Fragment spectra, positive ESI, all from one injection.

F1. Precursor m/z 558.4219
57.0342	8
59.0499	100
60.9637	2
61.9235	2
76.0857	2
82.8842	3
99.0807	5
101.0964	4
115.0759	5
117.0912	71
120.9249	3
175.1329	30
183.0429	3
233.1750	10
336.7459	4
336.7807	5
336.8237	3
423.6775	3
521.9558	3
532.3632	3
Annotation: [M+NH4]+ of C27H56O10: PPG (9), CC(O)COC(C)COC(C)COC(C)COC(C)COC(C)COC(C)COC(C)COC(C)CO. Class: Organooxygen compounds. Retention 427 s.
Possible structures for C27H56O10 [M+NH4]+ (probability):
PPG (9), CC(O)COC(C)COC(C)COC(C)COC(C)COC(C)COC(C)COC(C)COC(C)CO 95%
none of these 5%

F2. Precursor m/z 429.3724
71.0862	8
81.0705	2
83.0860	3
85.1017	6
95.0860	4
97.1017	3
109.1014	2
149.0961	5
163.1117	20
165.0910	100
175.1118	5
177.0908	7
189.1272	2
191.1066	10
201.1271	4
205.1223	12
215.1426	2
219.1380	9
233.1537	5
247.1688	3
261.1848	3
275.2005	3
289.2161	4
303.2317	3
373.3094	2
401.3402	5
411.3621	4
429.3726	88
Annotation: Fragments: 219.1380 C14H19O2+, 205.1223 C13H17O2+, 191.1066 C12H15O2+, 165.0910 C10H13O2+, 163.1117 C11H15O+, 71.0862 C5H11+. The ion is C29H49O2+. Class: Prenol lipids. Retention 465 s.

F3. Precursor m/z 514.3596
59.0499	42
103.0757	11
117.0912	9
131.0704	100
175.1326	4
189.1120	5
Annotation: Fragment formulas: 131.0704 C6H11O3+, 59.0499 C3H7O+. C24H52NO10+; most likely C24H48O10 as [M+NH4]+. No structure assigned. Retention 403 s.
Possible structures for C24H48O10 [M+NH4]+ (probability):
CC(O)COC(C)COC(C)COC(C)COC(C)COC(C)COC(C)COC(C)C(=O)O (in silico) 16%
CC(O)COC(C)COC(C)COC(C)C(=O)OC(C)COC(C)COC(C)COC(C)CO 8%
CC(O)COC(C)COC(C)COC(C)COC(C)COC(C)COC(C)COCCC(=O)O 4%
none of these 72%

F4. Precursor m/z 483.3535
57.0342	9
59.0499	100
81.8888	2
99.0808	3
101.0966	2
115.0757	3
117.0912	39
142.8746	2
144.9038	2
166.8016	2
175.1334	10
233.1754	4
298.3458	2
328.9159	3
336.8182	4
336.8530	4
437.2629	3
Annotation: Main product ions: 233.1754 C12H25O4+, 175.1334 C9H19O3+, 117.0912 C6H13O2+, 115.0757 C6H11O2+, 59.0499 C3H7O+, 57.0342 C3H5O+. [M+H]+, C24H50O9, CC(O)COC(C)COC(C)COC(C)COC(C)COC(C)COC(C)COC(C)CO, PPG (8) [level 2]. Retention 400 s.

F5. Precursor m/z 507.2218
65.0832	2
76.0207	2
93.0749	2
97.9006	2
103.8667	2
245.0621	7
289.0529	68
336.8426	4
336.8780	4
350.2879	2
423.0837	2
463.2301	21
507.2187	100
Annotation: Assigned ions: 463.2301 C23H36NaO8+, 289.0529 C9H14NaO9+, 245.0621 C8H14NaO7+. C24H36NaO10+; most likely C24H36O10 as [M+Na]+. No structure assigned. Class: Prenol lipids. Retention 387 s.

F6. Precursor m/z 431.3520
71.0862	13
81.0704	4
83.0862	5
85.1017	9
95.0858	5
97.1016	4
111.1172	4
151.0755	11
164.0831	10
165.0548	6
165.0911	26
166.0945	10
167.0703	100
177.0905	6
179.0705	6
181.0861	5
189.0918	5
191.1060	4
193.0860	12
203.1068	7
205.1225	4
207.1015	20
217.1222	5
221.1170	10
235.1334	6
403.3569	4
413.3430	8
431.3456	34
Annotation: Fragment formulas: 207.1015 C12H15O3+, 167.0703 C9H11O3+, 165.0911 C10H13O2+, 71.0862 C5H11+. The ion is C28H47O3+. Class: Prenol lipids. Retention 469 s.

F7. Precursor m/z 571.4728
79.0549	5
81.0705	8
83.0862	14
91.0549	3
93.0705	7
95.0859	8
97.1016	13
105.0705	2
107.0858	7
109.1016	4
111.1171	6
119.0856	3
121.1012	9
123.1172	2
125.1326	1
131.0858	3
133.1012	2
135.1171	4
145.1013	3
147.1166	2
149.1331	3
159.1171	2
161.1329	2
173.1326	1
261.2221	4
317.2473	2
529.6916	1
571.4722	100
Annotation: The ion is C37H63O4+. Retention 510 s.

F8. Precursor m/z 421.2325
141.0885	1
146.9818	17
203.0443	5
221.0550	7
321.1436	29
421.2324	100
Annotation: Fragments: 321.1436 C12H27NaO6P+, 221.0550 C6H15NaO5P+, 203.0443 C6H13NaO4P+, 146.9818 C2H5NaO4P+. C18H39NaO7P+; most likely C18H39O7P as [M+Na]+. No structure assigned. Class: Organic phosphoric acids and derivatives. Retention 492 s.
Possible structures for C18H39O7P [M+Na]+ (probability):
Tri(butoxyethyl)phosphate, CCCCOCCOP(=O)(OCCOCCCC)OCCOCCCC 17%
none of these 83%

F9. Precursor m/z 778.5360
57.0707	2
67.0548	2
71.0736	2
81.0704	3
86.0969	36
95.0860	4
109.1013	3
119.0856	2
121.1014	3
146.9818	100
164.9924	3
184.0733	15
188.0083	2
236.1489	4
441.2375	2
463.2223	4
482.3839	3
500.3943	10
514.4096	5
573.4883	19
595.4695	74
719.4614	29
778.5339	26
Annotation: Main product ions: 719.4614 C39H69NaO8P+, 146.9818 C2H5NaO4P+, 86.0969 C5H12N+. C42H78NNaO8P+; most likely C42H78NO8P as [M+Na]+. No structure assigned. Class: Glycerophospholipids. Retention 493 s.

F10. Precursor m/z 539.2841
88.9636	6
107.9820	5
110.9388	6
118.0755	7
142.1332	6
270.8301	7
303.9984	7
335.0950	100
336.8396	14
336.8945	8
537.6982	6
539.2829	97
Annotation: C26H44NaO10+; most likely C26H44O10 as [M+Na]+. No structure assigned. Class: Prenol lipids. This ion alone may not settle the call. Retention 389 s.

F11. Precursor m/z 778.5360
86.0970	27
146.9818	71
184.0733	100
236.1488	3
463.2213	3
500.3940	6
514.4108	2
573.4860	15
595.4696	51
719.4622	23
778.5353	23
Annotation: The ion is C42H78NNaO8P+. Class: Glycerophospholipids. Retention 467 s.

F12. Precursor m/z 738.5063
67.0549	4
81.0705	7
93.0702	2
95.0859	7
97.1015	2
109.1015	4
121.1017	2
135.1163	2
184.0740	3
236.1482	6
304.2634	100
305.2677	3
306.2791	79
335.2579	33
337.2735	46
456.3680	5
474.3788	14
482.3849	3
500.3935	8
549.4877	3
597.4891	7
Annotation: C41H73NO8P+; most likely C41H72NO8P as [M+H]+. No structure assigned. Class: Glycerophospholipids. Retention 457 s.
Possible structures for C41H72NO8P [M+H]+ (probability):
CCC=CCC=CCC=CCCCCCCCC(=O)OCC(O)COP(=O)(O)OCCNC(=O)CCCCCCCC=CCC=CCCCCC 30%
none of these 70%

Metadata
Source: Dischidia major
Acquired on: Orbitrap Fusion
Material: leaf
Setting: botanical garden, adult live plants
Study: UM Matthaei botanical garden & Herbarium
